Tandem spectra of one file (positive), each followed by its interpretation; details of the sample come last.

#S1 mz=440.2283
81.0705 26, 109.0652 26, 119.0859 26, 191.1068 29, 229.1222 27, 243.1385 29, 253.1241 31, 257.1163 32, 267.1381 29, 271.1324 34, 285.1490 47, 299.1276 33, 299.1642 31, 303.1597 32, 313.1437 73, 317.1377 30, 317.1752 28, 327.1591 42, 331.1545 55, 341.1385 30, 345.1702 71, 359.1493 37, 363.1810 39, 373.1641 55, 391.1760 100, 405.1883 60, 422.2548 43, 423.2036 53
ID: Ion C22H34NO8+, likely [M+NH4]+ of C22H30O8; structure open. tR 8.9 min.
Fragment ions: m/z 81.0705 C6H9+; m/z 109.0652 C7H9O+; m/z 119.0859 C9H11+; m/z 191.1068 C12H15O2+; m/z 229.1222 C15H17O2+; m/z 243.1385 C16H19O2+; m/z 299.1642 C19H23O3+; m/z 303.1597 C18H23O4+; m/z 313.1437 C19H21O4+; m/z 317.1752 C19H25O4+; m/z 327.1591 C20H23O4+; m/z 331.1545 C19H23O5+; m/z 341.1385 C20H21O5+; m/z 345.1702 C20H25O5+; m/z 359.1493 C20H23O6+; m/z 363.1810 C20H27O6+; m/z 391.1760 C21H27O7+; m/z 423.2036 C22H31O8+

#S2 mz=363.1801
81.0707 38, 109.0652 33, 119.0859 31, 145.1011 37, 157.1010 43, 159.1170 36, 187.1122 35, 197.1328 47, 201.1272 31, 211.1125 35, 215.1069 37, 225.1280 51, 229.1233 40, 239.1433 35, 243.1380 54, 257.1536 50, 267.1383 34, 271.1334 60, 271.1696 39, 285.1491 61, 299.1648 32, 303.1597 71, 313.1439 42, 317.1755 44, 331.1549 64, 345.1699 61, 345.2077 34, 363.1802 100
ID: The ion is C20H27O6+. tR 8.9 min.
Fragment ions: m/z 81.0707 C6H9+; m/z 109.0652 C7H9O+; m/z 119.0859 C9H11+; m/z 145.1011 C11H13+; m/z 157.1010 C12H13+; m/z 159.1170 C12H15+; m/z 187.1122 C13H15O+; m/z 197.1328 C15H17+; m/z 201.1272 C14H17O+; m/z 211.1125 C15H15O+; m/z 215.1069 C14H15O2+; m/z 225.1280 C16H17O+; m/z 229.1233 C15H17O2+; m/z 239.1433 C17H19O+; m/z 243.1380 C16H19O2+; m/z 257.1536 C17H21O2+; m/z 267.1383 C18H19O2+; m/z 271.1334 C17H19O3+; m/z 271.1696 C18H23O2+; m/z 285.1491 C18H21O3+; m/z 299.1648 C19H23O3+; m/z 303.1597 C18H23O4+; m/z 313.1439 C19H21O4+; m/z 317.1755 C19H25O4+; m/z 331.1549 C19H23O5+; m/z 345.1699 C20H25O5+; m/z 363.1802 C20H27O6+ precursor

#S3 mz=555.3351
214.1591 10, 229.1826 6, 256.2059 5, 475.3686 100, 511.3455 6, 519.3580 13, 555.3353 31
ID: Not annotated. tR 8.9 min.

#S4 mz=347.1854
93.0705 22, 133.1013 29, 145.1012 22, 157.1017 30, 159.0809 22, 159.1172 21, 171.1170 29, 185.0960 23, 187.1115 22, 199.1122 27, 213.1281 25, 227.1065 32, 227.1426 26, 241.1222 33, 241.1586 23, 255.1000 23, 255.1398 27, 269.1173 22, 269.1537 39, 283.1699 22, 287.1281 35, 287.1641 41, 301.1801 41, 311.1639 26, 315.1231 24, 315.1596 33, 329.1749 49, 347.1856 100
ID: The ion is C20H27O5+. tR 8.9 min.
Fragment ions: m/z 93.0705 C7H9+; m/z 133.1013 C10H13+; m/z 145.1012 C11H13+; m/z 157.1017 C12H13+; m/z 159.0809 C11H11O+; m/z 159.1172 C12H15+; m/z 171.1170 C13H15+; m/z 185.0960 C13H13O+; m/z 187.1115 C13H15O+; m/z 199.1122 C14H15O+; m/z 213.1281 C15H17O+; m/z 227.1065 C15H15O2+; m/z 241.1222 C16H17O2+; m/z 241.1586 C17H21O+; m/z 255.1398 C17H19O2+; m/z 269.1173 C17H17O3+; m/z 269.1537 C18H21O2+; m/z 283.1699 C19H23O2+; m/z 287.1281 C17H19O4+; m/z 287.1641 C18H23O3+; m/z 301.1801 C19H25O3+; m/z 315.1596 C19H23O4+; m/z 329.1749 C20H25O4+; m/z 347.1856 C20H27O5+ precursor

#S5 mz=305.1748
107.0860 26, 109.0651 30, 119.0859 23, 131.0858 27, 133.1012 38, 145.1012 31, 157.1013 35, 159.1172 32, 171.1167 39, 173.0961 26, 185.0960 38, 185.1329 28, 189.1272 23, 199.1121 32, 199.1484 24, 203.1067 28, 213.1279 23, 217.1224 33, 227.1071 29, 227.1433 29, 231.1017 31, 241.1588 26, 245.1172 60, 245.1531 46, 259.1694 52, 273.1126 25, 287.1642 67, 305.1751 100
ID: The ion is C18H25O4+. tR 8.9 min.
Fragment ions: m/z 107.0860 C8H11+; m/z 109.0651 C7H9O+; m/z 119.0859 C9H11+; m/z 131.0858 C10H11+; m/z 133.1012 C10H13+; m/z 145.1012 C11H13+; m/z 157.1013 C12H13+; m/z 159.1172 C12H15+; m/z 171.1167 C13H15+; m/z 185.0960 C13H13O+; m/z 185.1329 C14H17+; m/z 189.1272 C13H17O+; m/z 199.1121 C14H15O+; m/z 199.1484 C15H19+; m/z 203.1067 C13H15O2+; m/z 213.1279 C15H17O+; m/z 217.1224 C14H17O2+; m/z 227.1071 C15H15O2+; m/z 227.1433 C16H19O+; m/z 231.1017 C14H15O3+; m/z 241.1588 C17H21O+; m/z 245.1172 C15H17O3+; m/z 259.1694 C17H23O2+; m/z 287.1642 C18H23O3+; m/z 305.1751 C18H25O4+ precursor

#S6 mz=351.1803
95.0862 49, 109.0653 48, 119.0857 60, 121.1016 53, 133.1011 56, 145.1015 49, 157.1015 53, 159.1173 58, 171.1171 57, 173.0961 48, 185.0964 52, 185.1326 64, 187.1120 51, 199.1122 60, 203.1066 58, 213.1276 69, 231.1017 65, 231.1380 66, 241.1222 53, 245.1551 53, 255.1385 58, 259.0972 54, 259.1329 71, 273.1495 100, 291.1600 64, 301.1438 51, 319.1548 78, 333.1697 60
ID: The ion is C19H27O6+. tR 8.9 min.
Fragment ions: m/z 95.0862 C7H11+; m/z 109.0653 C7H9O+; m/z 119.0857 C9H11+; m/z 121.1016 C9H13+; m/z 133.1011 C10H13+; m/z 145.1015 C11H13+; m/z 157.1015 C12H13+; m/z 159.1173 C12H15+; m/z 171.1171 C13H15+; m/z 185.0964 C13H13O+; m/z 185.1326 C14H17+; m/z 187.1120 C13H15O+; m/z 199.1122 C14H15O+; m/z 203.1066 C13H15O2+; m/z 213.1276 C15H17O+; m/z 231.1017 C14H15O3+; m/z 231.1380 C15H19O2+; m/z 241.1222 C16H17O2+; m/z 245.1551 C16H21O2+; m/z 255.1385 C17H19O2+; m/z 259.1329 C16H19O3+; m/z 273.1495 C17H21O3+; m/z 291.1600 C17H23O4+; m/z 301.1438 C18H21O4+; m/z 319.1548 C18H23O5+; m/z 333.1697 C19H25O5+

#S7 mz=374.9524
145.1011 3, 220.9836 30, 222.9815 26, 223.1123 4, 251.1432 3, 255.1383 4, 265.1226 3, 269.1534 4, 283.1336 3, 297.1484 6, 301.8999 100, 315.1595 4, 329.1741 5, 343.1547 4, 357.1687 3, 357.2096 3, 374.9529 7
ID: No annotation. tR 8.9 min.

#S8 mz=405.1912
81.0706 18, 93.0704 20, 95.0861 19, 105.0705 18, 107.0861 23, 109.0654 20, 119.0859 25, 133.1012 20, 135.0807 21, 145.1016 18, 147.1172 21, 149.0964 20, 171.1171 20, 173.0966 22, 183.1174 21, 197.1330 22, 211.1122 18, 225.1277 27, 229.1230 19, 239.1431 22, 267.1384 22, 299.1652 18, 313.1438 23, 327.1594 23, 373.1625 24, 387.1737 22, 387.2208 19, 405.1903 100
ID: The ion is C22H29O7+. tR 9.0 min.
Fragment ions: m/z 81.0706 C6H9+; m/z 93.0704 C7H9+; m/z 95.0861 C7H11+; m/z 105.0705 C8H9+; m/z 107.0861 C8H11+; m/z 109.0654 C7H9O+; m/z 119.0859 C9H11+; m/z 133.1012 C10H13+; m/z 135.0807 C9H11O+; m/z 145.1016 C11H13+; m/z 147.1172 C11H15+; m/z 149.0964 C10H13O+; m/z 171.1171 C13H15+; m/z 183.1174 C14H15+; m/z 197.1330 C15H17+; m/z 211.1122 C15H15O+; m/z 225.1277 C16H17O+; m/z 229.1230 C15H17O2+; m/z 239.1431 C17H19O+; m/z 267.1384 C18H19O2+; m/z 299.1652 C19H23O3+; m/z 313.1438 C19H21O4+; m/z 327.1594 C20H23O4+; m/z 405.1903 C22H29O7+ precursor

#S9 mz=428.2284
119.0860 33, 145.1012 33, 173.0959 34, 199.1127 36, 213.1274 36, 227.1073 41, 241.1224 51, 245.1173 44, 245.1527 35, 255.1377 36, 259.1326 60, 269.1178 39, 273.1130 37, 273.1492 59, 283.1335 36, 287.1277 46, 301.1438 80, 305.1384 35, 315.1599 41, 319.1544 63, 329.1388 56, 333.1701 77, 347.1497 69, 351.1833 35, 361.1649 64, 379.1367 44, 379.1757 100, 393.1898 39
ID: Ion C21H34NO8+, likely [M+NH4]+ of C21H30O8; structure open. tR 9.0 min.
Fragment ions: m/z 119.0860 C9H11+; m/z 145.1012 C11H13+; m/z 199.1127 C14H15O+; m/z 213.1274 C15H17O+; m/z 227.1073 C15H15O2+; m/z 283.1335 C18H19O3+; m/z 301.1438 C18H21O4+; m/z 315.1599 C19H23O4+; m/z 319.1544 C18H23O5+; m/z 329.1388 C19H21O5+; m/z 333.1701 C19H25O5+; m/z 347.1497 C19H23O6+; m/z 361.1649 C20H25O6+; m/z 379.1757 C20H27O7+

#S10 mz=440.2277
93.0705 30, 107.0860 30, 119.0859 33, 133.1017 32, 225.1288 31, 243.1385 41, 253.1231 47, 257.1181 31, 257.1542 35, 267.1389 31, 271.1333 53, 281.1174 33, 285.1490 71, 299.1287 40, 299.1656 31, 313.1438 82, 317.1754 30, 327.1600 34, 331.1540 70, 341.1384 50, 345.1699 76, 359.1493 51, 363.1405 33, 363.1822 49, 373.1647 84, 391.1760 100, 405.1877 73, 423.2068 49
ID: Ion C22H34NO8+, likely [M+NH4]+ of C22H30O8; structure open. tR 9.0 min.
Fragment ions: m/z 93.0705 C7H9+; m/z 107.0860 C8H11+; m/z 119.0859 C9H11+; m/z 133.1017 C10H13+; m/z 225.1288 C16H17O+; m/z 243.1385 C16H19O2+; m/z 257.1542 C17H21O2+; m/z 299.1656 C19H23O3+; m/z 313.1438 C19H21O4+; m/z 317.1754 C19H25O4+; m/z 327.1600 C20H23O4+; m/z 331.1540 C19H23O5+; m/z 341.1384 C20H21O5+; m/z 345.1699 C20H25O5+; m/z 359.1493 C20H23O6+; m/z 363.1822 C20H27O6+; m/z 373.1647 C21H25O6+; m/z 391.1760 C21H27O7+

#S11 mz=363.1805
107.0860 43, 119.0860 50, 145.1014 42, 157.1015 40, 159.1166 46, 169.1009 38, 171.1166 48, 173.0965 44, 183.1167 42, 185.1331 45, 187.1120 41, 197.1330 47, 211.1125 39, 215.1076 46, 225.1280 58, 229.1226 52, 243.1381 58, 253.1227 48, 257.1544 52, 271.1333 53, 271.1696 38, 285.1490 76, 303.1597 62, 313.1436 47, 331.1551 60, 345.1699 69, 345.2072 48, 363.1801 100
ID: The ion is C20H27O6+. tR 9.0 min.
Fragment ions: m/z 107.0860 C8H11+; m/z 119.0860 C9H11+; m/z 145.1014 C11H13+; m/z 157.1015 C12H13+; m/z 159.1166 C12H15+; m/z 169.1009 C13H13+; m/z 171.1166 C13H15+; m/z 183.1167 C14H15+; m/z 185.1331 C14H17+; m/z 187.1120 C13H15O+; m/z 197.1330 C15H17+; m/z 211.1125 C15H15O+; m/z 215.1076 C14H15O2+; m/z 225.1280 C16H17O+; m/z 229.1226 C15H17O2+; m/z 243.1381 C16H19O2+; m/z 253.1227 C17H17O2+; m/z 257.1544 C17H21O2+; m/z 271.1333 C17H19O3+; m/z 271.1696 C18H23O2+; m/z 285.1490 C18H21O3+; m/z 303.1597 C18H23O4+; m/z 313.1436 C19H21O4+; m/z 331.1551 C19H23O5+; m/z 345.1699 C20H25O5+; m/z 363.1801 C20H27O6+ precursor

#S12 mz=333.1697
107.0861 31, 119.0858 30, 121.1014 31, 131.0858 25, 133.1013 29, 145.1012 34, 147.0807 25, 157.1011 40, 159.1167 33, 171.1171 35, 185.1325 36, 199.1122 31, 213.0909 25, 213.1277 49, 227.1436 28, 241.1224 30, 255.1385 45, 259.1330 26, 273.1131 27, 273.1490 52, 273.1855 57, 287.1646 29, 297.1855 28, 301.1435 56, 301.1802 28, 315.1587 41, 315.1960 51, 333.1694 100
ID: The ion is C19H25O5+. tR 9.0 min.
Fragment ions: m/z 107.0861 C8H11+; m/z 119.0858 C9H11+; m/z 121.1014 C9H13+; m/z 131.0858 C10H11+; m/z 133.1013 C10H13+; m/z 145.1012 C11H13+; m/z 147.0807 C10H11O+; m/z 157.1011 C12H13+; m/z 159.1167 C12H15+; m/z 171.1171 C13H15+; m/z 185.1325 C14H17+; m/z 199.1122 C14H15O+; m/z 213.0909 C14H13O2+; m/z 213.1277 C15H17O+; m/z 227.1436 C16H19O+; m/z 241.1224 C16H17O2+; m/z 255.1385 C17H19O2+; m/z 259.1330 C16H19O3+; m/z 273.1131 C16H17O4+; m/z 273.1490 C17H21O3+; m/z 287.1646 C18H23O3+; m/z 301.1435 C18H21O4+; m/z 333.1694 C19H25O5+ precursor

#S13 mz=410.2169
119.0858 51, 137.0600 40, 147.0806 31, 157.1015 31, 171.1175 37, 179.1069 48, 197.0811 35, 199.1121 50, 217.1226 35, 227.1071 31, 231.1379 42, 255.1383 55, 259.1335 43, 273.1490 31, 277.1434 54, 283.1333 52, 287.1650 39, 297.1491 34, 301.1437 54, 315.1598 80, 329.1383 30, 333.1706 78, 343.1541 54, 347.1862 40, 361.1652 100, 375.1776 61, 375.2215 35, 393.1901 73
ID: Ion C21H32NO7+, likely [M+NH4]+ of C21H28O7; structure open. tR 9.0 min.
Fragment ions: m/z 119.0858 C9H11+; m/z 137.0600 C8H9O2+; m/z 147.0806 C10H11O+; m/z 157.1015 C12H13+; m/z 171.1175 C13H15+; m/z 179.1069 C11H15O2+; m/z 197.0811 C10H13O4+; m/z 199.1121 C14H15O+; m/z 217.1226 C14H17O2+; m/z 231.1379 C15H19O2+; m/z 259.1335 C16H19O3+; m/z 273.1490 C17H21O3+; m/z 277.1434 C16H21O4+; m/z 283.1333 C18H19O3+; m/z 287.1650 C18H23O3+; m/z 297.1491 C19H21O3+; m/z 301.1437 C18H21O4+; m/z 315.1598 C19H23O4+; m/z 329.1383 C19H21O5+; m/z 333.1706 C19H25O5+; m/z 343.1541 C20H23O5+; m/z 347.1862 C20H27O5+; m/z 361.1652 C20H25O6+

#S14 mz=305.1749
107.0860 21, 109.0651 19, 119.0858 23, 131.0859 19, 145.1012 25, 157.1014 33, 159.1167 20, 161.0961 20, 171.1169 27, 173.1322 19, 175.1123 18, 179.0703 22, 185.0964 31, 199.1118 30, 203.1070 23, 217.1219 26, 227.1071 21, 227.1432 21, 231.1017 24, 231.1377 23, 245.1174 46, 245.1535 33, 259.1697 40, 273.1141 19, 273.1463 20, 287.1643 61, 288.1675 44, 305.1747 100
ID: The ion is C18H25O4+. tR 9.0 min.
Fragment ions: m/z 107.0860 C8H11+; m/z 109.0651 C7H9O+; m/z 119.0858 C9H11+; m/z 131.0859 C10H11+; m/z 145.1012 C11H13+; m/z 157.1014 C12H13+; m/z 159.1167 C12H15+; m/z 161.0961 C11H13O+; m/z 171.1169 C13H15+; m/z 173.1322 C13H17+; m/z 175.1123 C12H15O+; m/z 179.0703 C10H11O3+; m/z 185.0964 C13H13O+; m/z 199.1118 C14H15O+; m/z 203.1070 C13H15O2+; m/z 227.1071 C15H15O2+; m/z 227.1432 C16H19O+; m/z 231.1017 C14H15O3+; m/z 245.1174 C15H17O3+; m/z 245.1535 C16H21O2+; m/z 259.1697 C17H23O2+; m/z 287.1643 C18H23O3+; m/z 305.1747 C18H25O4+ precursor

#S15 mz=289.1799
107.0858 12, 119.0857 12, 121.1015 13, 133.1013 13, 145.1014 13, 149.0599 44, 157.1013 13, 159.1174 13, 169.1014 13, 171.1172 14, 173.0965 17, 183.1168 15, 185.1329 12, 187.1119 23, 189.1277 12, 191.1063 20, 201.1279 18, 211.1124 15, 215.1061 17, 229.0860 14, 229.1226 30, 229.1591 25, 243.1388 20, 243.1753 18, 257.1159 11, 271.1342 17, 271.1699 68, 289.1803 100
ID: The ion is C18H25O3+. tR 9.0 min.
Fragment ions: m/z 107.0858 C8H11+; m/z 119.0857 C9H11+; m/z 121.1015 C9H13+; m/z 133.1013 C10H13+; m/z 145.1014 C11H13+; m/z 149.0599 C9H9O2+; m/z 157.1013 C12H13+; m/z 159.1174 C12H15+; m/z 169.1014 C13H13+; m/z 171.1172 C13H15+; m/z 183.1168 C14H15+; m/z 185.1329 C14H17+; m/z 187.1119 C13H15O+; m/z 189.1277 C13H17O+; m/z 201.1279 C14H17O+; m/z 211.1124 C15H15O+; m/z 229.1226 C15H17O2+; m/z 229.1591 C16H21O+; m/z 243.1388 C16H19O2+; m/z 243.1753 C17H23O+; m/z 271.1699 C18H23O2+; m/z 289.1803 C18H25O3+ precursor

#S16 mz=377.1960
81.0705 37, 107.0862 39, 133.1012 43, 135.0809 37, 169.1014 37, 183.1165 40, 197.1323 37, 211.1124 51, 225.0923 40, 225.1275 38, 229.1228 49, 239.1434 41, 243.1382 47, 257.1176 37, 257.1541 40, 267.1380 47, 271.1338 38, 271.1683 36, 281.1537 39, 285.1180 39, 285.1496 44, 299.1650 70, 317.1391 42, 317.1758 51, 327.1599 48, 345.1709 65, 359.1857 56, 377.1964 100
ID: The ion is C21H29O6+. tR 9.1 min.
Fragment ions: m/z 81.0705 C6H9+; m/z 107.0862 C8H11+; m/z 133.1012 C10H13+; m/z 135.0809 C9H11O+; m/z 169.1014 C13H13+; m/z 183.1165 C14H15+; m/z 197.1323 C15H17+; m/z 211.1124 C15H15O+; m/z 225.1275 C16H17O+; m/z 229.1228 C15H17O2+; m/z 239.1434 C17H19O+; m/z 243.1382 C16H19O2+; m/z 257.1176 C16H17O3+; m/z 257.1541 C17H21O2+; m/z 267.1380 C18H19O2+; m/z 271.1338 C17H19O3+; m/z 281.1537 C19H21O2+; m/z 285.1496 C18H21O3+; m/z 299.1650 C19H23O3+; m/z 317.1391 C18H21O5+; m/z 317.1758 C19H25O4+; m/z 327.1599 C20H23O4+; m/z 345.1709 C20H25O5+; m/z 359.1857 C21H27O5+; m/z 377.1964 C21H29O6+ precursor

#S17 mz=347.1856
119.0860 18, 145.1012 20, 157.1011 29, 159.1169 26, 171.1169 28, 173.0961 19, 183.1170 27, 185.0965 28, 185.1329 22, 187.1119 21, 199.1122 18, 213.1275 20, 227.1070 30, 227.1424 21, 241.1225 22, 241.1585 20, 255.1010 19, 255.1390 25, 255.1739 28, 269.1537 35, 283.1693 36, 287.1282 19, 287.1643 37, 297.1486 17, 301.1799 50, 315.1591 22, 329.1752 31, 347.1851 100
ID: The ion is C20H27O5+. tR 9.1 min.
Fragment ions: m/z 119.0860 C9H11+; m/z 145.1012 C11H13+; m/z 157.1011 C12H13+; m/z 159.1169 C12H15+; m/z 171.1169 C13H15+; m/z 183.1170 C14H15+; m/z 185.0965 C13H13O+; m/z 185.1329 C14H17+; m/z 187.1119 C13H15O+; m/z 199.1122 C14H15O+; m/z 213.1275 C15H17O+; m/z 227.1070 C15H15O2+; m/z 241.1225 C16H17O2+; m/z 255.1390 C17H19O2+; m/z 269.1537 C18H21O2+; m/z 283.1693 C19H23O2+; m/z 287.1282 C17H19O4+; m/z 287.1643 C18H23O3+; m/z 297.1486 C19H21O3+; m/z 301.1799 C19H25O3+; m/z 315.1591 C19H23O4+; m/z 329.1752 C20H25O4+; m/z 347.1851 C20H27O5+ precursor

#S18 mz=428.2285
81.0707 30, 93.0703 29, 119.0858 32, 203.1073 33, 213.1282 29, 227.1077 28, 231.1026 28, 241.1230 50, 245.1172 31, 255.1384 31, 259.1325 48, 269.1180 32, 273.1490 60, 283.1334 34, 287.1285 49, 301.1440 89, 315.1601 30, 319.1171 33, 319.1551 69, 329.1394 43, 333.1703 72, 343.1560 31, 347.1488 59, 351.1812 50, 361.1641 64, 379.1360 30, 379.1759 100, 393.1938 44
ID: Ion C21H34NO8+, likely [M+NH4]+ of C21H30O8; structure open. tR 9.1 min.
Fragment ions: m/z 81.0707 C6H9+; m/z 93.0703 C7H9+; m/z 119.0858 C9H11+; m/z 203.1073 C13H15O2+; m/z 213.1282 C15H17O+; m/z 227.1077 C15H15O2+; m/z 231.1026 C14H15O3+; m/z 283.1334 C18H19O3+; m/z 301.1440 C18H21O4+; m/z 315.1601 C19H23O4+; m/z 319.1551 C18H23O5+; m/z 329.1394 C19H21O5+; m/z 333.1703 C19H25O5+; m/z 343.1560 C20H23O5+; m/z 347.1488 C19H23O6+; m/z 351.1812 C19H27O6+; m/z 379.1759 C20H27O7+; m/z 393.1938 C21H29O7+

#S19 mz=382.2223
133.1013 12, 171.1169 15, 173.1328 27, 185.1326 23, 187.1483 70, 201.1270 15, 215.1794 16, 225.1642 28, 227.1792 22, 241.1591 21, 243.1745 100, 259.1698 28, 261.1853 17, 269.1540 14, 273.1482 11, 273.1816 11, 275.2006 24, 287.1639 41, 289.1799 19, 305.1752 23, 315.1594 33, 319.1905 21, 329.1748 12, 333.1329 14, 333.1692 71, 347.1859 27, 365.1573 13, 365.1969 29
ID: Ion C20H32NO6+, likely [M+NH4]+ of C20H28O6; structure open. tR 9.1 min.
Fragment ions: m/z 133.1013 C10H13+; m/z 171.1169 C13H15+; m/z 173.1328 C13H17+; m/z 185.1326 C14H17+; m/z 187.1483 C14H19+; m/z 215.1794 C16H23+; m/z 225.1642 C17H21+; m/z 241.1591 C17H21O+; m/z 243.1745 C17H23O+; m/z 259.1698 C17H23O2+; m/z 261.1853 C17H25O2+; m/z 269.1540 C18H21O2+; m/z 275.2006 C18H27O2+; m/z 289.1799 C18H25O3+; m/z 305.1752 C18H25O4+; m/z 315.1594 C19H23O4+; m/z 319.1905 C19H27O4+; m/z 329.1748 C20H25O4+; m/z 347.1859 C20H27O5+; m/z 365.1969 C20H29O6+

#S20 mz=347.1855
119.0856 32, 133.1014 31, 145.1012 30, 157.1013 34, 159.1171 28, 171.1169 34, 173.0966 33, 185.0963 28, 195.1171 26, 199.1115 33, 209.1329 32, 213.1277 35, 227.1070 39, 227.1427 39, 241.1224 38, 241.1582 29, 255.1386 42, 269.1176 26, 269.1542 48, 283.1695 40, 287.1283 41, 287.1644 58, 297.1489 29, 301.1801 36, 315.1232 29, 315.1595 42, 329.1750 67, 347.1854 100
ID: The ion is C20H27O5+. tR 9.2 min.
Fragment ions: m/z 119.0856 C9H11+; m/z 133.1014 C10H13+; m/z 145.1012 C11H13+; m/z 157.1013 C12H13+; m/z 159.1171 C12H15+; m/z 171.1169 C13H15+; m/z 185.0963 C13H13O+; m/z 195.1171 C15H15+; m/z 199.1115 C14H15O+; m/z 209.1329 C16H17+; m/z 213.1277 C15H17O+; m/z 227.1070 C15H15O2+; m/z 241.1224 C16H17O2+; m/z 255.1386 C17H19O2+; m/z 269.1176 C17H17O3+; m/z 269.1542 C18H21O2+; m/z 283.1695 C19H23O2+; m/z 287.1283 C17H19O4+; m/z 287.1644 C18H23O3+; m/z 297.1489 C19H21O3+; m/z 301.1801 C19H25O3+; m/z 315.1595 C19H23O4+; m/z 329.1750 C20H25O4+; m/z 347.1854 C20H27O5+ precursor

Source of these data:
Source given for the study: environmental samples
Mass spectrometer: Q Exactive
Preparation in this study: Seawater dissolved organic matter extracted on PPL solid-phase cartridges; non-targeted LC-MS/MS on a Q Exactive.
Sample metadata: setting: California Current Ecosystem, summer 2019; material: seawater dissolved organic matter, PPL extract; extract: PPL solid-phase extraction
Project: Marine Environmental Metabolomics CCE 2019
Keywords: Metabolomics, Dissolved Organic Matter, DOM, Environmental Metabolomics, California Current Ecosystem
